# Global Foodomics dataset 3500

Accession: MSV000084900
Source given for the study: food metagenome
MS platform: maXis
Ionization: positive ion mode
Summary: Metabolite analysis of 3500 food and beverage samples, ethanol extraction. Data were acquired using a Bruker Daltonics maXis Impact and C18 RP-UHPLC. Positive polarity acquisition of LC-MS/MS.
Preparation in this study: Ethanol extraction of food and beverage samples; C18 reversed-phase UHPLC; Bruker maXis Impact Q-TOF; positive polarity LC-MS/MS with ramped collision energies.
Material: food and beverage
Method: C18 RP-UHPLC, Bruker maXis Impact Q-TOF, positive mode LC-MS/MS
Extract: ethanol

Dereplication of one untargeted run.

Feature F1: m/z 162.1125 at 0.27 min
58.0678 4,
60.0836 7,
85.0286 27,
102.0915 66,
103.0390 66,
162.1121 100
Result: The ion is C7H16NO3+. Confidence 1.00.
Fragment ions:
- 85.0286: C4H5O2+ (loss of C3H11NO)
- 102.0915: C5H12NO+ (loss of C2H4O2)
- 103.0390: C4H7O3+ (loss of C3H9N)
- 162.1121: C7H16NO3+ (precursor)

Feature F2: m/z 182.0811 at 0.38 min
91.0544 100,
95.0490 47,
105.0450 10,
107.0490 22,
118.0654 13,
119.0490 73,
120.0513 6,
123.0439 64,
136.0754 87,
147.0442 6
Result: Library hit: Tyrosine; C9H11NO3; [M+H]+; NC(Cc1ccc(O)cc1)C(=O)O.
Fragment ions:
- 91.0544: C7H7+ benzyl/tropylium
- 95.0490: C6H7O+ (*c1ccc(O)cc1)
- 107.0490: C7H7O+ hydroxybenzyl
- 118.0654: C8H8N+ (loss of CH2O2 + H2O)
- 119.0490: C8H7O+ (loss of CH5NO2)
- 123.0439: C7H7O2+ (loss of C2H5NO)
- 136.0754: C8H10NO+ tyrosine immonium
- 147.0442: C9H7O2+ (loss of H2O + NH3)

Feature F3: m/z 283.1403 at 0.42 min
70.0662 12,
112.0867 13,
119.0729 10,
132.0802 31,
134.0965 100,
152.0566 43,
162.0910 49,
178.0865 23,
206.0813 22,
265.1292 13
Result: Ion C12H19N4O4+, likely [M+H]+ of C12H18N4O4; structure open. Confidence 0.92.
Fragment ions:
- 112.0867: C5H10N3+ (loss of C7H9NO4)
- 119.0729: C8H9N+•
- 132.0802: C9H10N+ (loss of C3H9N3O4)
- 134.0965: C9H12N+ (loss of C3H7N3O4)
- 162.0910: C10H12NO+ (loss of C2H7N3O3)
- 178.0865: C10H12NO2+ (loss of C2H7N3O2)
- 206.0813: C11H12NO3+ (loss of CH7N3O)
- 265.1292: C12H17N4O3+ (loss of H2O)

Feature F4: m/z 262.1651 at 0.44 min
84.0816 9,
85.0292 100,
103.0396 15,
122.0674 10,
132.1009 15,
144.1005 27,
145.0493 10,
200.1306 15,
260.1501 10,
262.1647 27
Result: Fragments are those of a acylcarnitine. Mass fits CAR 5:0;O, C12H23NO5, as [M+H]+. Only the carbons, unsaturation and extra oxygens of the chain are known.
Fragment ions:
- 84.0816: C5H10N+ (loss of C7H14O5)
- 85.0292: C4H5O2+ (loss of C8H19NO3)
- 103.0396: C4H7O3+ (loss of C8H17NO2)
- 145.0493: C6H9O4+ (loss of C6H15NO)
- 262.1647: C12H24NO5+ (precursor)

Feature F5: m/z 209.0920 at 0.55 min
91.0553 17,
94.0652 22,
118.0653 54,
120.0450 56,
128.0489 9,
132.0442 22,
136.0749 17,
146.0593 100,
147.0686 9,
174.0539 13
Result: C10H12N2O3, seen as [M+H]+. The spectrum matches Kynurenine, Nc1ccccc1C(=O)CC(N)C(=O)O (MSI level 2).
Fragment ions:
- 94.0652: C6H8N+ (*c1ccccc1N)
- 118.0653: C8H8N+ (loss of C2H5NO3)
- 120.0450: C7H6NO+ (*C(=O)c1ccccc1N)
- 132.0442: C8H6NO+ (loss of C2H7NO2)
- 136.0749: C8H10NO+ (*CC(=O)c1ccccc1N)
- 146.0593: C9H8NO+ (loss of CH5NO2)
- 174.0539: C10H8NO2+ (loss of H2O + NH3)

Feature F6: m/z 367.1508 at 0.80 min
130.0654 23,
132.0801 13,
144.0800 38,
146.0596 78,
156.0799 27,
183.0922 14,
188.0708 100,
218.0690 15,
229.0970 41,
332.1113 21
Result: Tentative: 1-beta-D-Glucopyranosyl-L-tryptophan (C17H22N2O7, [M+H]+), NC(Cc1cn(C2OC(CO)C(O)C(O)C2O)c2ccccc12)C(=O)O, or a close isomer.
Fragment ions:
- 130.0654: C9H8N+
- 132.0801: C9H10N+
- 144.0800: C10H10N+
- 146.0596: C9H8NO+
- 156.0799: C11H10N+
- 183.0922: C12H11N2+ (loss of C5H12O7)
- 188.0708: C11H10NO2+ (loss of C6H13NO5)
- 218.0690: C11H10N2O3+•
- 229.0970: C13H13N2O2+ (loss of C4H10O5)
- 332.1113: C17H18NO6+ (loss of H2O + NH3)

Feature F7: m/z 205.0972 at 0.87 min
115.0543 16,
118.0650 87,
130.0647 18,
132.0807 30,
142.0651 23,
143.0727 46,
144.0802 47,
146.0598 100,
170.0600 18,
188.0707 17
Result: [M+H]+ of Tryptophan (C11H12N2O2); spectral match. NC(Cc1c[nH]c2ccccc12)C(=O)O.
Fragment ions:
- 115.0543: C9H7+ (loss of C2H6N2O2)
- 118.0650: C8H8N+ (*c1c[nH]c2ccccc12)
- 130.0647: C9H8N+ indolylmethyl (quinolinium)
- 132.0807: C9H10N+ (*Cc1c[nH]c2ccccc12)
- 142.0651: C10H8N+ (loss of CH5NO2)
- 143.0727: C10H9N+•
- 144.0802: C10H10N+ (loss of CH3NO2)
- 146.0598: C9H8NO+ (loss of C2H5NO)
- 170.0600: C11H8NO+ (loss of H2O + NH3)
- 188.0707: C11H10NO2+ (loss of NH3)

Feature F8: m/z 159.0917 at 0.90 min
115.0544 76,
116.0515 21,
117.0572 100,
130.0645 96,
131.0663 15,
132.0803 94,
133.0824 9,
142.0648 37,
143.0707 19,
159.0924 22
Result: Ion C10H11N2+, likely [M+H]+ of C10H10N2; structure open. Confidence 0.94.
Candidates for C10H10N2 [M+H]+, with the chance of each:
- 1,2,3,4-tetrahydropyrrolo[2,3-b]indole, c1ccc2c3c([nH]c2c1)NCC3 0.39
- 3-(aziridin-2-yl)-1H-indole, c1ccc2c(C3CN3)c[nH]c2c1 0.10
- 2-(1H-indol-3-yl)ethanimine, N=CCc1c[nH]c2ccccc12 0.06
- none of these 0.45
Fragment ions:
- 115.0544: C9H7+ (loss of CH4N2)
- 117.0572: C8H7N+•
- 130.0645: C9H8N+ (loss of CH3N)
- 132.0803: C9H10N+ (loss of HCN)
- 142.0648: C10H8N+ (loss of NH3)
- 159.0924: C10H11N2+ (precursor)

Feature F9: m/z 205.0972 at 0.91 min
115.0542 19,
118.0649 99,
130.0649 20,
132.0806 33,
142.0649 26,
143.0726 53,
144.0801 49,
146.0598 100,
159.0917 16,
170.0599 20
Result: Neutral formula C11H12N2O2 ([M+H]+); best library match Tryptophan, SMILES [nH]1cc(CC(N)C(=O)O)c2ccccc12.
Fragment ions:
- 115.0542: C9H7+ (loss of C2H6N2O2)
- 118.0649: C8H8N+ (*c1c[nH]c2ccccc12)
- 130.0649: C9H8N+ indolylmethyl (quinolinium)
- 132.0806: C9H10N+ (*Cc1c[nH]c2ccccc12)
- 142.0649: C10H8N+ (loss of CH5NO2)
- 143.0726: C10H9N+•
- 144.0801: C10H10N+ (loss of CH3NO2)
- 146.0598: C9H8NO+ (loss of C2H5NO)
- 159.0917: C10H11N2+ tryptophan immonium
- 170.0599: C11H8NO+ (loss of H2O + NH3)

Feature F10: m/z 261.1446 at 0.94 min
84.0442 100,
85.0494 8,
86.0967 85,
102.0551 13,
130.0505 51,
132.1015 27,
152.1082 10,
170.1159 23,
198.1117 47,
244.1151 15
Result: Neutral formula C11H20N2O5 ([M+H]+); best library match gamma-Glutamylleucine, SMILES C(CC(O)=NC(CC(C)C)C(=O)O)C(N)C(=O)O. A positional isomer or stereoisomer could give the same spectrum.
Fragment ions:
- 84.0442: C4H6NO+ (loss of C7H15NO4)
- 86.0967: C5H12N+ (loss of C6H9NO5)
- 130.0505: C5H8NO3+ (loss of C6H13NO2)
- 132.1015: C6H14NO2+ (loss of C5H7NO3)
- 198.1117: C10H16NO3+ (loss of CH5NO2)

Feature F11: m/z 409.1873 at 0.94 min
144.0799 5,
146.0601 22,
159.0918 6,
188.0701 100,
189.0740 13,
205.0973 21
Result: The ion is C22H25N4O4+. Likely class: Indoles and derivatives. Confidence 0.99.
Candidates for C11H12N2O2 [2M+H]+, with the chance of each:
- Tryptophan, NC(Cc1c[nH]c2ccccc12)C(=O)O 0.30
- none of these 0.70
Fragment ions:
- 144.0799: C10H10N+
- 146.0601: C9H8NO+
- 159.0918: C10H11N2+
- 188.0701: C11H10NO2+
- 205.0973: C11H13N2O2+

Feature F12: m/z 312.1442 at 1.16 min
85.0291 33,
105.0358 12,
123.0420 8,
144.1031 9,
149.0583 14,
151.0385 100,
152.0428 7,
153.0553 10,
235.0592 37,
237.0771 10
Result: The ion is C15H22NO6+. Confidence 0.98.
Fragment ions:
- 85.0291: C4H5O2+
- 151.0385: C8H7O3+ (loss of C7H15NO3)
- 153.0553: C8H9O3+ (loss of C7H13NO3)
- 235.0592: C12H11O5+ (loss of C3H11NO)

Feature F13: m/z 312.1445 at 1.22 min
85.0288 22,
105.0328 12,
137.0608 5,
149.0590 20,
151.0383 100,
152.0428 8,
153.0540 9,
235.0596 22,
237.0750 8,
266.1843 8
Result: The ion is C15H22NO6+. Confidence 0.98.
Fragment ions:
- 85.0288: C4H5O2+
- 105.0328: C7H5O+
- 149.0590: C9H9O2+ (loss of C6H13NO4)
- 151.0383: C8H7O3+ (loss of C7H15NO3)
- 153.0540: C8H9O3+ (loss of C7H13NO3)
- 235.0596: C12H11O5+ (loss of C3H11NO)
- 237.0750: C12H13O5+ (loss of C3H9NO)

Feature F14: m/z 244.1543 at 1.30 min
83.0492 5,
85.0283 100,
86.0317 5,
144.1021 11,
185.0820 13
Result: Lipid: CAR 5:1 (C12H21NO4, [M+H]+). The chain is known only by its carbons and double bonds.
Fragment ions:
- 83.0492: C5H7O+ (loss of C7H15NO3)
- 85.0283: C4H5O2+ (loss of C8H17NO2)
- 144.1021: C7H14NO2+ (loss of C5H8O2)

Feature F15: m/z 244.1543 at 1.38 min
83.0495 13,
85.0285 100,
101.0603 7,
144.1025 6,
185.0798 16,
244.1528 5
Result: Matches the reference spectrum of CAR 5:1: C12H22NO4, ion [M]+.
Fragment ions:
- 83.0495: C5H7O+ (loss of C7H15NO3)
- 85.0285: C4H5O2+ (loss of C8H17NO2)
- 101.0603: C5H9O2+ (loss of C7H13NO2)
- 144.1025: C7H14NO2+ (loss of C5H8O2)
- 185.0798: C9H13O4+ (loss of C3H9N)
- 244.1528: C12H22NO4+ (precursor)

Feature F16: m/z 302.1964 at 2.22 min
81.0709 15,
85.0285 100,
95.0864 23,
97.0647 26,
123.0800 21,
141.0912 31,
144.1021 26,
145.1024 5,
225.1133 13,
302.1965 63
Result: Lipid: CAR 8:1;O (C15H27NO5, [M+H]+). The places of the oxygens and of any double bond are not determined.
Fragment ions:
- 85.0285: C4H5O2+
- 95.0864: C7H11+
- 97.0647: C6H9O+
- 123.0800: C8H11O+ (loss of C7H17NO4)
- 141.0912: C8H13O2+ (loss of C7H15NO3)
- 144.1021: C7H14NO2+ (loss of C8H14O3)
- 302.1965: C15H28NO5+ (precursor)

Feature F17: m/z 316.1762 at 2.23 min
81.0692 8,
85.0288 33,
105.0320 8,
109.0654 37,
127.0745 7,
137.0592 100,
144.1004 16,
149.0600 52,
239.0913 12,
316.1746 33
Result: The ion is C15H26NO6+. Likely class: Fatty Acyls. Confidence 0.98.
Fragment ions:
- 81.0692: C6H9+
- 85.0288: C4H5O2+
- 109.0654: C7H9O+
- 127.0745: C7H11O2+ (loss of C8H15NO4)
- 137.0592: C8H9O2+ (loss of C7H17NO4)
- 149.0600: C9H9O2+ (loss of C6H17NO4)
- 239.0913: C12H15O5+ (loss of C3H11NO)
- 316.1746: C15H26NO6+ (precursor)

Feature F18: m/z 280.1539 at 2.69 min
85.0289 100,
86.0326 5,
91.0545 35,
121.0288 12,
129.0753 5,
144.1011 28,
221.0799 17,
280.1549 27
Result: The ion is C15H22NO4+. Confidence 1.00.
Fragment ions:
- 85.0289: C4H5O2+ (loss of C11H17NO2)
- 91.0545: C7H7+ (loss of C8H15NO4)
- 121.0288: C7H5O2+ (loss of C8H17NO2)
- 144.1011: C7H14NO2+ (loss of C8H8O2)
- 221.0799: C12H13O4+ (loss of C3H9N)
- 280.1549: C15H22NO4+ (precursor)

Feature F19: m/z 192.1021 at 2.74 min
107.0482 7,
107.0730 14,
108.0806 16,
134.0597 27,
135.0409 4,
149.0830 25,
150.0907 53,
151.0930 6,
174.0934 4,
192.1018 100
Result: The ion is C11H14NO2+. Confidence 1.00.
Fragment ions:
- 107.0482: C7H7O+ (loss of C4H7NO)
- 107.0730: C7H9N+•
- 108.0806: C7H10N+ (loss of C4H4O2)
- 134.0597: C8H8NO+ (loss of C3H6O)
- 149.0830: C9H11NO+•
- 150.0907: C9H12NO+ (loss of C2H2O)
- 192.1018: C11H14NO2+ (precursor)

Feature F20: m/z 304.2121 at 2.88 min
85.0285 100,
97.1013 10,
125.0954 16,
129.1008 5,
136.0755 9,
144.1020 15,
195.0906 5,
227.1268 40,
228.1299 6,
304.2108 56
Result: Fragments are those of a acylcarnitine. Mass fits CAR 8:0;O, C15H29NO5, as [M+H]+. The places of the oxygens and of any double bond are not determined.
Fragment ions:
- 85.0285: C4H5O2+
- 97.1013: C7H13+
- 125.0954: C8H13O+ (loss of C7H17NO4)
- 136.0755: C8H10NO+ (loss of C7H20O4)
- 144.1020: C7H14NO2+ (loss of C8H16O3)
- 227.1268: C12H19O4+ (loss of C3H11NO)
- 304.2108: C15H30NO5+ (precursor)

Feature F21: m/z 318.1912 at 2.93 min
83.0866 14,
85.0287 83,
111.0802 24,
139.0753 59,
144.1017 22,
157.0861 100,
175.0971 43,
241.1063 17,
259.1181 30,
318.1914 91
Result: acylcarnitine; CAR 8:1;O2; C15H27NO6; [M+H]+. Only the carbons, unsaturation and extra oxygens of the chain are known.
Fragment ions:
- 85.0287: C4H5O2+
- 111.0802: C7H11O+
- 139.0753: C8H11O2+ (loss of C7H17NO4)
- 144.1017: C7H14NO2+ (loss of C8H14O4)
- 157.0861: C8H13O3+ (loss of C7H15NO3)
- 175.0971: C8H15O4+ (loss of C7H13NO2)
- 241.1063: C12H17O5+ (loss of C3H11NO)
- 259.1181: C12H19O6+ (loss of C3H9N)
- 318.1914: C15H28NO6+ (precursor)

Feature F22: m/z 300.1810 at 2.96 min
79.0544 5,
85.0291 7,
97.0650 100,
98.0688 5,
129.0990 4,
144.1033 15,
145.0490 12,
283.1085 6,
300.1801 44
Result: The ion is C15H26NO5+. This ion alone may not settle the call. Confidence 0.98.
Fragment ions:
- 79.0544: C6H7+
- 85.0291: C4H5O2+
- 97.0650: C6H9O+
- 145.0490: C6H9O4+ (loss of C9H17NO)
- 300.1801: C15H26NO5+ (precursor)

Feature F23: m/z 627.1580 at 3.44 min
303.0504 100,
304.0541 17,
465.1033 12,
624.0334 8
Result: The ion is C27H31O17+. Likely class: Flavonoids. Confidence 0.99.
Candidates, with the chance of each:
- Delphinidin 3,5-diglucoside, OCC1OC(Oc2cc3c(OC4OC(CO)C(O)C(O)C4O)cc(O)cc3[o+]c2-c2cc(O)c(O)c(O)c2)C(O)C(O)C1O as [M]+ 0.18
- q-Gal-glu, O=c1c(OC2OC(CO)C(O)C(O)C2O)c(-c2ccc(O)c(O)c2)oc2cc(OC3OC(CO)C(O)C(O)C3O)cc(O)c12 as [M+H]+ 0.08
- none of these 0.74
Fragment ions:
- 303.0504: C15H11O7+
- 465.1033: C21H21O12+ (loss of C6H10O5)

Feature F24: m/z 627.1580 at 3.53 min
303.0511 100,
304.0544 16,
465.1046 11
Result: The ion is C27H31O17+. Confidence 0.99.
Candidates, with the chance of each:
- Delphinidin 3,5-diglucoside, OCC1OC(Oc2cc3c(OC4OC(CO)C(O)C(O)C4O)cc(O)cc3[o+]c2-c2cc(O)c(O)c(O)c2)C(O)C(O)C1O as [M]+ 0.18
- q-Gal-glu, O=c1c(OC2OC(CO)C(O)C(O)C2O)c(-c2ccc(O)c(O)c2)oc2cc(OC3OC(CO)C(O)C(O)C3O)cc(O)c12 as [M+H]+ 0.08
- none of these 0.74
Fragment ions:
- 303.0511: C15H11O7+
- 465.1046: C21H21O12+ (loss of C6H10O5)

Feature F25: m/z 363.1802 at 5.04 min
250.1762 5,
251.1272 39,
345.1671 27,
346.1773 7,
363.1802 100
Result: The ion is C20H27O6+. Confidence 0.97.
Fragment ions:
- 251.1272: C14H19O4+ (loss of C6H8O2)
- 346.1773: C20H26O5+•
- 363.1802: C20H27O6+ (precursor)

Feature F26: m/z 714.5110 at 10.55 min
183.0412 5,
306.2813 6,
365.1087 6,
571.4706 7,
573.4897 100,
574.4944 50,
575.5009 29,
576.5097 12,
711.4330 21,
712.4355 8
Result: [M+H]+ of PE 34:3, C39H72NO8P (rule-based lipid annotation). Sum composition; the individual chains are not resolved.
Fragment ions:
- 183.0412: C5H12O5P+
- 571.4706: C37H63O4+ (loss of C2H10NO4P)
- 573.4897: C37H65O4+ (loss of C2H8NO4P)
- 574.4944: C33H69NO4P+ (loss of C6H4O4)
- 575.5009: C37H67O4+ (loss of C2H6NO4P)

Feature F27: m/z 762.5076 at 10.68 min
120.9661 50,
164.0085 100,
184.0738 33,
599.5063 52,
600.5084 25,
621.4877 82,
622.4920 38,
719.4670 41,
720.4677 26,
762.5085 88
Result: The ion is C41H74NNaO8P+. Confidence 0.95.
Fragment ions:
- 164.0085: C2H8NNaO4P+
- 720.4677: C39H70NaO8P+•
- 762.5085: C41H74NNaO8P+ (precursor)

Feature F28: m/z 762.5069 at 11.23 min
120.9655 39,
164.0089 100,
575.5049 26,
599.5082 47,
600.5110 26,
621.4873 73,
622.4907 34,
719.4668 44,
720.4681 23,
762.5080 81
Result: Ion C41H74NNaO8P+, likely [M+Na]+ of C41H74NO8P; structure open. Confidence 0.94.
Fragment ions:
- 164.0089: C2H8NNaO4P+
- 575.5049: C37H67O4+ (loss of C4H7NNaO4P)
- 720.4681: C39H70NaO8P+•
- 762.5080: C41H74NNaO8P+ (precursor)

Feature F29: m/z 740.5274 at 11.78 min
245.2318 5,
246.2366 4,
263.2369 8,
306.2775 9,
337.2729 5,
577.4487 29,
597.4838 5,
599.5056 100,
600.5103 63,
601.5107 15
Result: Ion C41H75NO8P+, likely [M+H]+ of C41H74NO8P; structure open. Likely class: Glycerophospholipids. Confidence 0.96.
Fragment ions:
- 263.2369: C18H31O+
- 337.2729: C21H37O3+
- 597.4838: C32H70O7P+ (loss of C9H5NO)
- 599.5056: C39H67O4+ (loss of C2H8NO4P)
- 600.5103: C35H71NO4P+ (loss of C6H4O4)

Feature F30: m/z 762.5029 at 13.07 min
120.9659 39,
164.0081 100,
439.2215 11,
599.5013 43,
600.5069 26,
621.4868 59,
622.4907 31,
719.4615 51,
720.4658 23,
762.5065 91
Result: The ion is C41H74NNaO8P+. Confidence 0.95.
Fragment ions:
- 164.0081: C2H8NNaO4P+
- 439.2215: C21H37NaO6P+
- 622.4907: C35H70NNaO4P+ (loss of C6H4O4)
- 719.4615: C39H69NaO8P+ (loss of C2H5N)
- 762.5065: C41H74NNaO8P+ (precursor)

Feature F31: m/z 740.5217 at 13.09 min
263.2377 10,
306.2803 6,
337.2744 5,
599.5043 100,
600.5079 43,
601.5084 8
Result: PE 36:4, C41H74NO8P, [M+H]+; phosphatidylethanolamine by its class-specific fragments.
Fragment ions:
- 263.2377: C18H31O+
- 306.2803: C20H36NO+
- 337.2744: C21H37O3+
- 599.5043: C39H67O4+ (loss of C2H8NO4P)

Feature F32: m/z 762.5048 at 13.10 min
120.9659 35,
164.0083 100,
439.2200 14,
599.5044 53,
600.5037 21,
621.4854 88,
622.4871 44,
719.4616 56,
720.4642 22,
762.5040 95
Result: The ion is C41H74NNaO8P+. Confidence 0.95.
Fragment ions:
- 164.0083: C2H8NNaO4P+
- 599.5044: C39H67O4+ (loss of C2H7NNaO4P)
- 719.4616: C39H69NaO8P+ (loss of C2H5N)
- 762.5040: C41H74NNaO8P+ (precursor)

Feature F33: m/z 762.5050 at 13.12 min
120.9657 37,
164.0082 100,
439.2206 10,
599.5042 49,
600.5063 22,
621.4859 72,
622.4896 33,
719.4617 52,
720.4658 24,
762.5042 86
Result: The ion is C41H74NNaO8P+. Likely class: Glycerophospholipids. Confidence 0.95.
Fragment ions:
- 164.0082: C2H8NNaO4P+
- 439.2206: C21H37NaO6P+
- 599.5042: C39H67O4+ (loss of C2H7NNaO4P)
- 719.4617: C39H69NaO8P+ (loss of C2H5N)
- 762.5042: C41H74NNaO8P+ (precursor)
